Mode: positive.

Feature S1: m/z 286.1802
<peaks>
<Peak x="84.080" y="67" ann="C5H10N+"/>
<Peak x="100.022" y="65"/>
<Peak x="100.050" y="63"/>
<Peak x="102.984" y="64"/>
<Peak x="116.057" y="62"/>
<Peak x="130.086" y="61" ann="C6H12NO2+"/>
<Peak x="158.058" y="96"/>
<Peak x="159.069" y="1000"/>
<Peak x="160.074" y="146"/>
<Peak x="172.075" y="399" ann="C11H10NO+"/>
<Peak x="173.083" y="194"/>
<Peak x="177.040" y="73"/>
<Peak x="184.068" y="63"/>
<Peak x="186.095" y="192"/>
<Peak x="187.093" y="70"/>
<Peak x="199.094" y="87"/>
<Peak x="210.094" y="66"/>
<Peak x="224.105" y="70"/>
<Peak x="268.171" y="61" ann="C18H22NO+ (loss of H2O)"/>
<Peak x="270.185" y="362"/>
<Peak x="271.186" y="64"/>
<Peak x="286.178" y="392" ann="C18H24NO2+ (precursor)"/>
</peaks>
C18H24NO2+; most likely C18H23NO2 as [M+H]+. No structure assigned. Class: Quinolines and derivatives. (p = 0.97). Retention 4.9 min.
Possible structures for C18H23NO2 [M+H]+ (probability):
CC(=O)CCCCCCCc1cc(=O)c2ccccc2[nH]1: 0.29
none of these: 0.71

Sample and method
Species named by the depositors: Homo sapiens
Mass spectrometer: maXis
Preparation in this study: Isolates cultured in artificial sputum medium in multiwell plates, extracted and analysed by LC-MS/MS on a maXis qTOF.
Medium: artificial sputum medium
Material: culture
Project: CF Strains ASM Media
